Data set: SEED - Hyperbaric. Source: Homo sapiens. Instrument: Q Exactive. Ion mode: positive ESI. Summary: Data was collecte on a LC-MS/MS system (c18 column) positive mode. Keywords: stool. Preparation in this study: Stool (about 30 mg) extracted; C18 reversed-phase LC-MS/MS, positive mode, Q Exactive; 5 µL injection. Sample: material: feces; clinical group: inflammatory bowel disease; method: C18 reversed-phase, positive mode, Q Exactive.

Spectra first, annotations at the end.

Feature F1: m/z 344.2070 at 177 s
strong (>30%): 85.0285 [C4H5O2+] 95.0855 [C7H11+] 119.0855 [C9H11+] 165.0910 [C10H13O2+] 344.2070 [C17H30NO6+ precursor]
medium (5-30%): 60.0812 [C3H10N+] 72.0810 [C4H10N+] 86.0965 [C5H12N+] 137.0961 [C9H13O+] 144.1019 [C7H14NO2+] 147.0804 [C10H11O+] 183.1015 [C10H15O3+] 185.1647 239.1277 [C13H19O4+] 267.1223 [C14H19O5+] 285.1328 [C14H21O6+]
weak (<5%): 70.0654 [C4H8N+] 91.0542 [C7H7+] 109.1012 [C8H13+] 155.1064 213.1595 240.1311
Feature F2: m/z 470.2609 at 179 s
strong (>30%): 70.0654 [C4H8N+] 84.0445 [C4H6NO+] 86.0965 [C5H12N+] 101.0710 [C4H9N2O+] 183.1129 [C9H15N2O2+] 243.1336 [C11H19N2O4+] 339.1664 [C15H23N4O5+]
medium (5-30%): 72.0810 [C4H10N+] 84.0809 [C5H10N+] 110.0712 [C5H8N3+] 120.0809 [C8H10N+] 129.0658 [C5H9N2O2+] 129.1022 [C6H13N2O+] 132.1020 [C6H14NO2+] 197.1286 [C10H17N2O2+] 211.1078 [C10H15N2O3+] 228.1342 [C10H18N3O3+] 229.1543 [C11H21N2O3+] 242.1500 [C11H20N3O3+] 260.1600 [C11H22N3O4+]
weak (<5%): 83.0605 [C4H7N2+] 102.0550 [C4H8NO2+]
Feature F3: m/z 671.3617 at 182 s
strong (>30%): 70.0654 [C4H8N+] 199.1077 [C9H15N2O3+] 227.1028 [C10H15N2O4+] 326.1707 [C15H24N3O5+] 443.2500
medium (5-30%): 72.0810 [C4H10N+] 86.0966 [C5H12N+] 118.0862 [C5H12NO2+] 201.1233 [C9H17N2O3+] 217.1549 [C10H21N2O3+] 228.1063
weak (<5%): 84.0809 129.1022 141.1024 183.1129 200.1114 229.1182 [C10H17N2O4+] 298.1752 327.1740 444.2532 455.2138 554.2806
Feature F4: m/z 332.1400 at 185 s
strong (>30%): 332.1401 [C17H19FN3O3+ precursor]
medium (5-30%): 245.1083 288.1501 [C16H19FN3O+]
weak (<5%): 70.0654 [C4H8N+] 84.0444 84.0809 86.0966 120.0809 191.0614 203.0609 204.0688 205.0770 227.1051 231.0562 [C12H8FN2O2+] 231.0925 246.1114 249.0658 268.1440 [C16H18N3O+] 286.1349 289.1533 312.1335 [C17H18N3O3+] 314.1287
Feature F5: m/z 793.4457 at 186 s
strong (>30%): 84.0809 [C5H10N+] 129.1022 [C6H13N2O+] 173.1284 [C8H17N2O2+] 226.1189 [C10H16N3O3+]
medium (5-30%): 70.0655 [C4H8N+] 86.0965 [C5H12N+] 120.0808 [C8H10N+] 201.1228 [C9H17N2O3+] 209.0923 [C10H13N2O3+] 244.1287 [C10H18N3O4+] 316.1493 444.2460 [C19H34N5O7+] 591.3140 [C28H43N6O8+]
weak (<5%): 84.0445 130.1057 231.1489 233.1644 563.3195 592.3128
Feature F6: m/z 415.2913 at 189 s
strong (>30%): 86.0965 [C5H12N+] 199.1804 [C11H23N2O+]
medium (5-30%): 70.0654 [C4H8N+] 72.0810 [C4H10N+] 84.0808 [C5H10N+] 87.0999 110.0714 [C5H8N3+] 120.0808 [C8H10N+] 129.1020 [C6H13N2O+] 157.1333 185.1285 189.1234 [C8H17N2O3+] 227.1749 [C12H23N2O2+]
weak (<5%): 84.0445 [C4H6NO+] 116.0706 [C5H10NO2+] 132.1021 141.1020 143.1181 [C7H15N2O+] 176.1070 231.1709 284.1960 [C14H26N3O3+] 362.1196
Feature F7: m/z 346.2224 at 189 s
strong (>30%): 85.0285 [C4H5O2+] 139.1117 [C9H15O+] 203.1277 [C10H19O4+] 346.2226 [C17H32NO6+ precursor]
medium (5-30%): 60.0812 [C3H10N+] 81.0700 [C6H9+] 121.1012 [C9H13+] 144.1019 [C7H14NO2+] 185.1172 [C10H17O3+] 241.1433 [C13H21O4+] 287.1485 [C14H23O6+]
weak (<5%): 69.0702 86.0317 86.0965 93.0700 97.0648 97.1011 111.1167 149.0961 173.1284 204.1312 269.1380 [C14H21O5+]
Feature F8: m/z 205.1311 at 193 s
strong (>30%): 178.1199 [C9H17NNaO+] 205.1313 [C10H18N2NaO+ precursor]
medium (5-30%): 113.1154 130.1418
weak (<5%): 55.0547 [C4H7+] 58.9954 60.0452 [C2H6NO+] 84.0807 [C5H10N+] 86.9899 112.1123 [C7H14N+] 113.9633 129.1386 [C7H17N2+] 131.9872 138.0552 139.9820 141.9775 146.0589 188.0704
Feature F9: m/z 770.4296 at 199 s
strong (>30%): 70.0654 [C4H8N+] 199.1078 [C9H15N2O3+] 227.1028 [C10H15N2O4+] 326.1708 [C15H24N3O5+]
medium (5-30%): 72.0810 [C4H10N+] 86.0965 [C5H12N+] 129.1023 [C6H13N2O+] 157.1334 [C8H17N2O+] 171.1493 [C9H19N2O+] 199.1439 [C10H19N2O2+] 201.1235 [C9H17N2O3+] 228.1061 298.1752 425.2412 542.3171
weak (<5%): 183.1128 217.1549 229.1183 327.1749 397.2463 455.2136 554.2803
Feature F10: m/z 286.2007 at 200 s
strong (>30%): 85.0285 [C4H5O2+] 286.2010 [C15H28NO4+ precursor]
medium (5-30%): 60.0812 [C3H10N+] 227.1280 [C12H19O4+]
weak (<5%): 86.0317 97.1012 [C7H13+] 125.0960 144.1019
Feature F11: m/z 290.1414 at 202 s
strong (>30%): 230.1210 [C11H20NO2S+] 244.1365 [C12H22NO2S+] 290.1417 [C13H24NO4S+ precursor]
medium (5-30%): 84.0809 [C5H10N+] 86.0965 [C5H12N+] 132.0114 [C4H6NO2S+] 157.1045 [C9H17S+] 184.1156 [C10H18NS+] 187.0788 [C9H15O2S+] 226.1264 [C12H20NOS+] 231.1249 245.1397
weak (<5%): 70.0653 81.0700 86.0059 [C3H4NS+] 107.0855 109.1012 [C8H13+] 110.0713 129.1022 141.0732
Feature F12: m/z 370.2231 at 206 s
strong (>30%): 70.0654 [C4H8N+] 84.0809 [C5H10N+] 85.0285 [C4H5O2+] 86.0965 [C5H12N+] 120.0808 [C8H10N+] 145.1013 [C11H13+] 191.1068 [C12H15O2+] 370.2228 [C19H32NO6+ precursor]
medium (5-30%): 60.0812 [C3H10N+] 72.0809 [C4H10N+] 84.0444 [C4H6NO+] 95.0489 [C6H7O+] 107.0491 [C7H7O+] 110.0713 129.1019 131.0857 [C10H11+] 149.0961 [C10H13O+] 163.1116 [C11H15O+] 173.0966 [C12H13O+] 293.1383 [C16H21O5+]
weak (<5%): 144.1022 [C7H14NO2+] 155.0851 [C12H11+]
Feature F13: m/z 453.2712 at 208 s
strong (>30%): 70.0654 [C4H8N+] 229.1547 [C11H21N2O3+]
medium (5-30%): 84.0809 [C5H10N+] 86.0965 [C5H12N+] 120.0810 [C8H10N+] 129.1022 [C6H13N2O+] 197.1283 [C10H17N2O2+]
weak (<5%): 72.0810 [C4H10N+] 84.0443 110.0712 129.0658 183.1487 230.1596
Feature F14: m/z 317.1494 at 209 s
strong (>30%): 148.0757 [C9H10NO+] 166.0863 [C9H12NO2+] 194.0811 [C10H12NO3+] 271.1437 [C16H19N2O2+] 299.1383 [C17H19N2O3+]
medium (5-30%): 70.0654 [C4H8N+] 72.0811 [C4H10N+] 84.0812 [C5H10N+] 86.0966 [C5H12N+] 110.0714 120.0811 [C8H10N+]
weak (<5%): 55.0547 85.0285 129.1021 [C6H13N2O+] 136.0757 167.0903 176.0712 195.0838 229.1331 257.1286 270.1109 300.1422
Feature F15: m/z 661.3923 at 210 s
strong (>30%): 70.0654 [C4H8N+] 72.0811 [C4H10N+] 86.0965 [C5H12N+] 120.0809 [C8H10N+] 167.0818 [C8H11N2O2+] 185.0926 [C8H13N2O3+] 415.2546 [C19H35N4O6+]
medium (5-30%): 84.0445 [C4H6NO+] 84.0809 [C5H10N+] 102.0547 [C4H8NO2+] 129.1023 [C6H13N2O+] 136.0759 [C8H10NO+] 157.0972 [C7H13N2O2+] 173.1284 [C8H17N2O2+] 201.1251 219.1499 [C13H19N2O+] 231.1704 [C11H23N2O3+] 280.1655 [C14H22N3O3+] 298.1752
weak (<5%): 101.0709 [C4H9N2O+] 299.1825 416.2587
Feature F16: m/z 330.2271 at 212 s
strong (>30%): 109.1012 [C8H13+] 127.1117 [C8H15O+] 330.2272 [C17H32NO5+ precursor]
medium (5-30%): 60.0812 [C3H10N+] 67.0545 [C5H7+] 85.0285 [C4H5O2+] 110.1045 144.1018 [C7H14NO2+] 271.1537 [C14H23O5+]
weak (<5%): 59.0496 83.0857 128.1151 145.0494 187.1330
Feature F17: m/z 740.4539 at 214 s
strong (>30%): 70.0654 [C4H8N+] 72.0811 [C4H10N+] 86.0965 [C5H12N+] 199.1807 [C11H23N2O+] 229.1547 [C11H21N2O3+]
medium (5-30%): 157.1337 [C8H17N2O+] 169.0971 [C8H13N2O2+] 185.1280 [C9H17N2O2+] 187.1076 [C8H15N2O3+] 215.1031 227.1756 [C12H23N2O2+] 229.1184 [C10H17N2O4+] 286.1395 [C12H20N3O5+] 300.1897 [C12H24N6O3+•] 328.1863 [C15H26N3O5+] 342.2029 399.2250 [C18H31N4O6+] 413.2373 [C18H37O10+] 484.3133 512.3068 [C24H42N5O7+]
weak (<5%): 110.0713 171.1131 [C8H15N2O2+]
Feature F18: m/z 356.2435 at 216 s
strong (>30%): 85.0285 [C4H5O2+] 356.2431 [C19H34NO5+ precursor]
medium (5-30%): 60.0811 [C3H10N+] 70.0654 [C4H8N+] 71.0494 [C4H7O+] 84.0809 [C5H10N+] 86.0965 [C5H12N+] 90.9767 91.0541 [C7H7+] 97.0648 [C6H9O+] 111.0805 [C7H11O+] 119.0854 [C9H11+] 120.0809 [C8H10N+] 129.1022 133.1012 [C10H13+] 135.1168 [C10H15+] 144.1017 [C7H14NO2+] 149.1324 [C11H17+] 159.1168 [C12H15+] 177.1272 [C12H17O+] 195.1383 [C12H19O2+] 220.9341
Feature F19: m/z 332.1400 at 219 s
strong (>30%): 332.1402 [C17H19FN3O3+ precursor]
medium (5-30%): 245.1083 288.1501 [C16H19FN3O+]
weak (<5%): 70.0653 [C4H8N+] 84.0809 [C5H10N+] 86.0964 [C5H12N+] 129.1020 149.0600 191.0614 191.0814 [C10H11N2O2+] 203.0605 204.0689 205.0774 [C11H10FN2O+] 231.0564 [C12H8FN2O2+] 231.0918 [C16H11N2+] 246.1120 268.1442 [C16H18N3O+] 286.1344 289.1538 312.1323 314.1295 315.1330
Feature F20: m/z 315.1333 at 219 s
strong (>30%): 227.1178 [C14H15N2O+] 255.1125 [C15H15N2O2+] 269.1281 [C16H17N2O2+] 287.1384 [C16H19N2O3+] 297.1227 [C17H17N2O3+]
medium (5-30%): 149.0597 [C9H9O2+] 210.0913 [C14H12NO+] 212.0946 224.1071 [C15H14NO+] 228.1217 241.1339 [C15H17N2O+] 252.1022 [C16H14NO2+] 253.1333 [C16H17N2O+] 254.1044 256.1170 270.1100 272.1150 [C15H16N2O3+•] 298.1258 315.1323 [C17H19N2O4+ precursor]
weak (<5%): 152.0703 [C8H10NO2+] 199.0859 [C12H11N2O+] 288.1414
Feature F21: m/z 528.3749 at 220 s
strong (>30%): 70.0654 [C4H8N+] 72.0810 [C4H10N+] 86.0965 [C5H12N+] 148.0038 157.1336 [C8H17N2O+] 185.1284 [C9H17N2O2+] 284.1965 [C14H26N3O3+]
medium (5-30%): 84.0445 [C4H6NO+] 84.0808 [C5H10N+] 110.0707 [C5H8N3+] 120.0806 [C8H10N+] 129.1022 [C6H13N2O+] 136.0760 [C8H10NO+] 185.1648 [C10H21N2O+] 199.1810 [C11H23N2O+] 213.1597 [C11H21N2O2+] 239.1744 245.1861 [C12H25N2O3+]
weak (<5%): 116.0704 [C5H10NO2+] 132.1015 159.0912 397.2820 [C20H37N4O4+]
Feature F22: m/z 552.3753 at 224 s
strong (>30%): 70.0654 [C4H8N+] 183.1493 [C10H19N2O+] 211.1441 [C11H19N2O2+] 229.1548 [C11H21N2O3+] 376.1310
medium (5-30%): 72.0812 [C4H10N+] 84.0809 [C5H10N+] 86.0966 [C5H12N+] 120.0809 [C8H10N+] 129.1023 [C6H13N2O+] 324.2286 [C17H30N3O3+] 332.1408 342.2397 [C17H32N3O4+] 377.1340
weak (<5%): 71.0688 84.0446 101.0709 110.0712 129.0656 184.1521 211.1644 230.1578
Feature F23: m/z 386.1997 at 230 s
strong (>30%): 81.0701 [C6H9+] 85.0285 [C4H5O2+] 88.0394 [C3H6NO2+] 93.0699 [C7H9+] 95.0855 [C7H11+] 105.0701 [C8H9+] 119.0857 [C9H11+] 131.0856 [C10H11+] 133.1011 [C10H13+] 161.1326 [C12H17+]
medium (5-30%): 70.0655 [C4H8N+] 79.0543 [C6H7+] 84.0809 [C5H10N+] 91.0542 [C7H7+] 107.0856 [C8H11+] 121.1012 [C9H13+] 145.1011 [C11H13+] 147.0806 [C10H11O+] 169.1014 [C13H13+] 187.1484 [C14H19+] 247.1686 [C16H23O2+] 386.2012 [C19H32NO5S+ precursor]
Feature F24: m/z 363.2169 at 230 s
strong (>30%): 121.0649 [C8H9O+] 327.1950 [C21H27O3+] 363.2172 [C21H31O5+ precursor]
medium (5-30%): 70.0654 86.0965 90.9767 97.0649 [C6H9O+] 109.0647 [C7H9O+] 123.0806 [C8H11O+] 133.1013 135.0802 [C9H11O+] 145.1013 [C11H13+] 147.1167 [C11H15+] 157.1015 [C12H13+] 159.1167 [C12H15+] 187.1116 [C13H15O+] 241.1582 [C17H21O+] 267.1743 [C19H23O+] 269.1899 [C19H25O+] 291.1739 [C21H23O+] 309.1840 [C21H25O2+] 345.2062 [C21H29O4+]
Feature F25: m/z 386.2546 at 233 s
strong (>30%): 70.0655 [C4H8N+] 85.0286 [C4H5O2+] 232.9272 386.2542 [C20H36NO6+ precursor]
medium (5-30%): 60.0813 [C3H10N+] 72.0812 [C4H10N+] 73.0530 81.0701 [C6H9+] 84.0809 [C5H10N+] 86.0965 [C5H12N+] 89.0603 [C4H9O2+] 95.0855 [C7H11+] 110.0708 120.0806 [C8H10N+] 161.1328 [C12H17+] 179.1430 [C12H19O+] 189.1274 [C13H17O+] 207.1379 [C13H19O2+] 250.9382 254.2693
weak (<5%): 74.0606 [C3H8NO+] 99.0440 [C5H7O2+]

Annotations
F1 (344.2070): CAR 10:2;O2, C17H29NO6, [M+H]+; acylcarnitine by its class-specific fragments.
F2 (470.2609): Likely formula C21H35N5O7 ([M+H]+, ion C21H36N5O7+). Likely class: Polypeptides.
F3 (671.3617): Likely formula C30H50N6O11 ([M+H]+, ion C30H51N6O11+).
F4 (332.1400): Likely formula C17H18FN3O3 ([M+H]+, ion C17H19FN3O3+). Likely class: Quinolines and derivatives.
F5 (793.4457): Likely formula C37H60N8O11 ([M+H]+, ion C37H61N8O11+).
F6 (415.2913): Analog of isoleucylisoleucyllysine (CCC(C)C(N)C(=O)NC(C(=O)NC(CCCCN)C(=O)O)C(C)CC); mass difference +42.0106, +C2H2O. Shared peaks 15, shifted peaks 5. Likely C20H38N4O5, observed as [M+H]+. Treat the relationship as a lead only.
F7 (346.2224): acylcarnitine; CAR 10:1;O2; C17H31NO6; [M+H]+.
F8 (205.1311): Likely formula C10H18N2O ([M+Na]+, ion C10H18N2NaO+). Another ion of the same compound would help confirm this.
F9 (770.4296): Likely formula C35H59N7O12 ([M+H]+, ion C35H60N7O12+).
F10 (286.2007): The ion is C15H28NO4+. Likely class: Fatty Acyls.
F11 (290.1414): Likely formula C13H23NO4S ([M+H]+, ion C13H24NO4S+). Likely class: Carboxylic acids and derivatives.
F12 (370.2231): acylcarnitine; CAR 12:3;O2; C19H31NO6; [M+H]+.
F13 (453.2712): The ion is C22H37N4O6+.
F14 (317.1494): The ion is C17H21N2O4+.
F15 (661.3923): Likely formula C33H52N6O8 ([M+H]+, ion C33H53N6O8+). Likely class: Polypeptides.
Ranked candidates for C33H52N6O8 [M+H]+: CCC(C)C(NC(=O)C(CO)NC(=O)C1CCCN1C(=O)C(Cc1ccccc1)NC(=O)C(N)C(C)C)C(=O)NC(C(=O)O)C(C)C (in silico): 0.16 | CC(C)CC(NC(=O)C(CO)NC(=O)C1CCCN1C(=O)C(Cc1ccccc1)NC(=O)C(N)C(C)C)C(=O)NC(C(=O)O)C(C)C (in silico): 0.03 | not listed: 0.81
F16 (330.2271): Likely formula C17H31NO5 ([M+H]+, ion C17H32NO5+).
F17 (740.4539): Likely formula C35H61N7O10 ([M+H]+, ion C35H62N7O10+).
F18 (356.2435): Level 3: CAR 12:2;O | C19H33NO5 | [M+H]+.
F19 (332.1400): Likely formula C17H18FN3O3 ([M+H]+, ion C17H19FN3O3+). Likely class: Quinolines and derivatives.
F20 (315.1333): Likely formula C17H18N2O4 ([M+H]+, ion C17H19N2O4+). Likely class: Tetrapyrroles and derivatives.
Ranked candidates for C17H18N2O4 [M+H]+: C=CC1=C(C)C(=O)NC1=Cc1[nH]c(C=O)c(CCC(=O)O)c1C: 0.18 | C=CC1=C(C)C(=Cc2[nH]c(C=O)c(CCC(=O)O)c2C)NC1=O: 0.09 | not listed: 0.73
F21 (528.3749): Likely formula C26H49N5O6 ([M+H]+, ion C26H50N5O6+). Likely class: Carboxylic acids and derivatives.
F22 (552.3753): Likely formula C28H49N5O6 ([M+H]+, ion C28H50N5O6+).
Ranked candidates for C28H49N5O6 [M+H]+: CC(C)CC(N)C(=O)N1CCCC1C(=O)NC(CC(C)C)C(=O)N1CCCC1C(=O)NC(CC(C)C)C(=O)O: 0.22 | CCC(C)C(N)C(=O)N1CCCC1C(=O)NC(C(=O)N1CCCC1C(=O)NC(C(=O)O)C(C)CC)C(C)CC (in silico): 0.14 | not listed: 0.64
F23 (386.1997): Tentative composition C19H32NO5S+.
F24 (363.2169): Neutral formula C21H30O5 ([M+H]+); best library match Hydrocortisone, SMILES CC12CCC(=O)C=C1CCC1C2C(O)CC2(C)C1CCC2(O)C(=O)CO.
F25 (386.2546): CAR 13:2;O2, C20H35NO6, [M+H]+; acylcarnitine by its class-specific fragments. The places of the oxygens and of any double bond are not determined.
